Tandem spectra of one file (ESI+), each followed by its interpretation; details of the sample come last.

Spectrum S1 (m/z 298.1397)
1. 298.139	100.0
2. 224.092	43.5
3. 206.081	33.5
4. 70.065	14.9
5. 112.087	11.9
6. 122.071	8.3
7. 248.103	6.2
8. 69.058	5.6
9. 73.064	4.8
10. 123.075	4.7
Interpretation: Ion formula C13H20N3O5+; adduct and structure open. RT 0.4 min.
Annotated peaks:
298.139 precursor
248.103 C12H14N3O3+ (CH6O2 lost)
224.092 C11H14NO4+ (C2H6N2O lost)
206.081 C11H12NO3+ (C2H8N2O2 lost)
122.071 C6H8N3+
112.087 C5H10N3+
70.065 C4H8N+

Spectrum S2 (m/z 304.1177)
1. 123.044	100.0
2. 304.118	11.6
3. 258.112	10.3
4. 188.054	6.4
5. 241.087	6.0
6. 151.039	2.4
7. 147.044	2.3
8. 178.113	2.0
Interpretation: C16H18NO5+; most likely C16H17NO5 as [M+H]+. No structure assigned. RT 0.6 min.
Annotated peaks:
304.118 precursor
258.112 C15H16NO3+ (CH2O2 lost)
241.087 C15H13O3+ (CH5NO2 lost)
188.054 C7H10NO5+
123.044 C7H7O2+

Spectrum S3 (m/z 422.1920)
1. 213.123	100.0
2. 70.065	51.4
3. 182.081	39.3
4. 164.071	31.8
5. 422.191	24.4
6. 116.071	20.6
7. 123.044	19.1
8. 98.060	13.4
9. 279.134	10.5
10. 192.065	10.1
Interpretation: C20H28N3O7+; most likely C20H27N3O7 as [M+H]+. No structure assigned. RT 1.1 min.
Annotated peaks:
422.191 precursor
279.134 C14H19N2O4+
213.123 C10H17N2O3+
192.065 C10H10NO3+
182.081 C9H12NO3+
164.071 C9H10NO2+
123.044 C7H7O2+
116.071 C5H10NO2+
98.060 C5H8NO+
70.065 C4H8N+

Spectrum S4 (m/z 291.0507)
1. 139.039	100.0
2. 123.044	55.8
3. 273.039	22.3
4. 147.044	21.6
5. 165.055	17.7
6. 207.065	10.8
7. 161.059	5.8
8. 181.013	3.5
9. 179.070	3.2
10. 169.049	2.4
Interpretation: C14H11O7+ fits the precursor and fragments; [M+H]+ of C14H10O7. Structure not assigned. RT 1.8 min.
Annotated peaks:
273.039 C14H9O6+ (H2O lost)
207.065 C11H11O4+ (C3O3 lost)
161.059 C10H9O2+
147.044 C9H7O2+
139.039 C7H7O3+
123.044 C7H7O2+

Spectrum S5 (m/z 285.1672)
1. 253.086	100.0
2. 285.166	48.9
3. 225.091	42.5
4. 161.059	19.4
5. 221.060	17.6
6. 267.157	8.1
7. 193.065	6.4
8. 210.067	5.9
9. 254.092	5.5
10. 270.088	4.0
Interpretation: Unassigned. RT 1.8 min.

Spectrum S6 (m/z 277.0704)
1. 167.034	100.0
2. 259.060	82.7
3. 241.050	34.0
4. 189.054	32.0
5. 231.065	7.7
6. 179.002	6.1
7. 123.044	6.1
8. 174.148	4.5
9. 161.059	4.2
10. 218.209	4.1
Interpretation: C14H13O6+; most likely C14H12O6 as [M+H]+. No structure assigned. RT 1.8 min.
Annotated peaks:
259.060 C14H11O5+ (H2O lost)
241.050 C14H9O4+ (2 H2O lost)
231.065 C13H11O4+ (CH2O2 lost)
189.054 C11H9O3+ (C3H4O3 lost)
167.034 C8H7O4+
161.059 C10H9O2+
123.044 C7H7O2+

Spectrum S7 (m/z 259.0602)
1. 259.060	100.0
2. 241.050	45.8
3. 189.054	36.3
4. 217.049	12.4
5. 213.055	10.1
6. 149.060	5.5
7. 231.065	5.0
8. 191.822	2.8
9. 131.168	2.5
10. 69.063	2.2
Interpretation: Ion formula C14H11O5+; adduct and structure open. RT 1.9 min.
Annotated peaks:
259.060 precursor
241.050 C14H9O4+ (H2O lost)
231.065 C13H11O4+ (CO lost)
217.049 C12H9O4+ (C2H2O lost)
213.055 C13H9O3+ (CH2O2 lost)
189.054 C11H9O3+ (C3H2O2 lost)

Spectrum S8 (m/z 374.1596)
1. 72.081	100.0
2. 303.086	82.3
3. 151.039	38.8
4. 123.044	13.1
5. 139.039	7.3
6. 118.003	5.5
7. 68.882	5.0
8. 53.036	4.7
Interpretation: C20H24NO6+; most likely C20H23NO6 as [M+H]+. No structure assigned. Class: Flavonoids. RT 2.0 min.
Annotated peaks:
303.086 C16H15O6+ (C4H9N lost)
151.039 C8H7O3+
139.039 C7H7O3+
123.044 C7H7O2+
72.081 C4H10N+

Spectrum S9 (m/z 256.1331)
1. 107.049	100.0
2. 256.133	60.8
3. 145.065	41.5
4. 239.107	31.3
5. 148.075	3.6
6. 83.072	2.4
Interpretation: Ion formula C16H18NO2+; adduct and structure open. Class: Isoquinolines and derivatives. RT 2.1 min.
Annotated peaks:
256.133 precursor
239.107 C16H15O2+ (NH3 lost)
145.065 C10H9O+
107.049 C7H7O+

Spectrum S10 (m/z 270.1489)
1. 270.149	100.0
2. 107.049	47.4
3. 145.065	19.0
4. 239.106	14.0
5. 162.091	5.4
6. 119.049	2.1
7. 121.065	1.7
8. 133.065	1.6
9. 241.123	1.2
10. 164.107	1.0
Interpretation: Level 3: related to the [M+H]+ ion of Armepavine, COc1cc2c(cc1OC)C(Cc1ccc(O)cc1)N(C)CC2, with -C2H4O (-44.0262 Da). Likely C17H19NO2, observed as [M+H]+. The scaffold is a hypothesis. RT 2.2 min.
Annotated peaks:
270.149 precursor
239.106 C16H15O2+ (CH5N lost)
162.091 C10H12NO+
145.065 C10H9O+
133.065 C9H9O+
121.065 C8H9O+
119.049 C8H7O+
107.049 C7H7O+

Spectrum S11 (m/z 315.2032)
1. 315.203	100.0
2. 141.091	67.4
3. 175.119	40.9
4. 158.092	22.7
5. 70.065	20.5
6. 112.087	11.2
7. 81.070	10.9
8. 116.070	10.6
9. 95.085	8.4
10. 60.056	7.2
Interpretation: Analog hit: a known compound | CCCC=CC(=O)NC(CCCNC(=N)N)C(=O)O | [M+H]+ | delta +44.0262 | +C2H4O. So [M+H]+ of C14H26N4O4. The link is tentative. RT 2.3 min.
Annotated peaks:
315.203 precursor
175.119 C6H15N4O2+
158.092 C6H12N3O2+
141.091 C8H13O2+
116.070 C5H10NO2+
112.087 C5H10N3+
70.065 C4H8N+

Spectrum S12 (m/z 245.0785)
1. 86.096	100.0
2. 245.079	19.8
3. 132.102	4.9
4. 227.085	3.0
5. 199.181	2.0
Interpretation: Unknown. RT 2.3 min.

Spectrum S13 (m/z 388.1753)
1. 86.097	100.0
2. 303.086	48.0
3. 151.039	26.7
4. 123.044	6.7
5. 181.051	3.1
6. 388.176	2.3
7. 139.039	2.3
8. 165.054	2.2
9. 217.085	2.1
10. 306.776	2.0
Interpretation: Ion formula C21H26NO6+; adduct and structure open. Class: Flavonoids. RT 2.4 min.
Annotated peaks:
388.176 precursor
303.086 C16H15O6+ (C5H11N lost)
151.039 C8H7O3+
123.044 C7H7O2+
86.097 C5H12N+

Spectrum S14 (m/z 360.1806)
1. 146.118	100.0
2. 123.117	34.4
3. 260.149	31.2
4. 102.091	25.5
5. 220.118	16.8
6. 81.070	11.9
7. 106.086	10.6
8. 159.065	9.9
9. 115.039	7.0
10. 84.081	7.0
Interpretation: Ion formula probably C20H26NO5+. RT 2.4 min.
Annotated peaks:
260.149 C12H22NO5+
220.118 C9H18NO5+
159.065 C7H11O4+
146.118 C7H16NO2+
123.117 C9H15+
115.039 C5H7O3+
106.086 C4H12NO2+
102.091 C5H12NO+
84.081 C5H10N+
81.070 C6H9+

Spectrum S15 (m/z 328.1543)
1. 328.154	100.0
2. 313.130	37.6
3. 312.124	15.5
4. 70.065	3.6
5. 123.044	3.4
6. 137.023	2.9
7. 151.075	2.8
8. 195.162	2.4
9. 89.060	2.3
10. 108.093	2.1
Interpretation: Ion formula C19H22NO4+; adduct and structure open. RT 2.5 min.
Annotated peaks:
328.154 precursor
313.130 C18H19NO4+•
151.075 C9H11O2+
137.023 C7H5O3+
123.044 C7H7O2+
70.065 C4H8N+

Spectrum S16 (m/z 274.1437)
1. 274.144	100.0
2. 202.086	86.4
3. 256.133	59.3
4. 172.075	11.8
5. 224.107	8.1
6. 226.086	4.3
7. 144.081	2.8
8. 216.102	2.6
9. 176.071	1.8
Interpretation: C16H20NO3+; most likely C16H19NO3 as [M+H]+. No structure assigned. Class: Quinolines and derivatives. RT 2.6 min.
Candidates, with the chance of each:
0.08 Edulinine, COc1c(CC(O)C(C)(C)O)c(=O)n(C)c2ccccc12 as [M+H-H2O]+
0.07 Orijanone, COc1c(CC(=O)C(C)C)c(=O)n(C)c2ccccc12 as [M+H]+
0.04 COc1c2c(nc3c(C)cccc13)OC(C(C)(C)O)C2 as [M+H]+ (in silico)
0.04 COc1c(CC2OC2(C)C)c(=O)n(C)c2ccccc12 as [M+H]+
0.77 not listed
Annotated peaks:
274.144 precursor
256.133 C16H18NO2+ (H2O lost)
226.086 C14H12NO2+ (C2H8O lost)
224.107 C15H14NO+ (CH6O2 lost)
202.086 C12H12NO2+ (C4H8O lost)
172.075 C11H10NO+

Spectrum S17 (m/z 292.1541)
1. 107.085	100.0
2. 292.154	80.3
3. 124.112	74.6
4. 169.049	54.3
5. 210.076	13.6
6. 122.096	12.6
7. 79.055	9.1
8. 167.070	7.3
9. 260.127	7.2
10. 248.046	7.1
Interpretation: Ion formula C16H22NO4+; adduct and structure open. RT 2.6 min.
Annotated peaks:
292.154 precursor
210.076 C10H12NO4+ (C6H10 lost)
169.049 C8H9O4+
167.070 C9H11O3+
124.112 C8H14N+
122.096 C8H12N+
107.085 C8H11+
79.055 C6H7+

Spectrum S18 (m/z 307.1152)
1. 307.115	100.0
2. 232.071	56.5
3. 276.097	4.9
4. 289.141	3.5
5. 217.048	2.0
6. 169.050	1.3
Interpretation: C14H20NaO6+; most likely C14H20O6 as [M+Na]+. No structure assigned. RT 2.7 min.
Candidates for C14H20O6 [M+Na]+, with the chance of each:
0.48 COc1cc(C=CCO)cc(OC)c1OC(CO)CO
0.52 not listed
Annotated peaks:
307.115 precursor
232.071 C11H13NaO4+•

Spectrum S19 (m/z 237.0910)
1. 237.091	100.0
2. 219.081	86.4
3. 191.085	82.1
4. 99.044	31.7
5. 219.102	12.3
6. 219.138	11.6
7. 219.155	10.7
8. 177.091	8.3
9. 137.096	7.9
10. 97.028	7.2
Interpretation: Ion formula C16H13O2+; adduct and structure open. RT 2.7 min.
Annotated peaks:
237.091 precursor
219.081 C16H11O+ (H2O lost)
191.085 C15H11+ (CH2O2 lost)
99.044 C5H7O2+
97.028 C5H5O2+

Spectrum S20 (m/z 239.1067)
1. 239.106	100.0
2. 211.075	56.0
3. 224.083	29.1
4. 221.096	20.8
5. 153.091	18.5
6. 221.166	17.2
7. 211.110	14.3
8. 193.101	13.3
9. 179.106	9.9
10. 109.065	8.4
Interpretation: Ion formula C16H15O2+; adduct and structure open. RT 2.9 min.
Annotated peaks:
239.106 precursor
224.083 C15H12O2+•
221.096 C16H13O+ (H2O lost)
211.075 C14H11O2+ (C2H4 lost)
193.101 C15H13+ (CH2O2 lost)
109.065 C7H9O+

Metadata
Source given for the study: environmental samples
Instrument: Q Exactive
Method: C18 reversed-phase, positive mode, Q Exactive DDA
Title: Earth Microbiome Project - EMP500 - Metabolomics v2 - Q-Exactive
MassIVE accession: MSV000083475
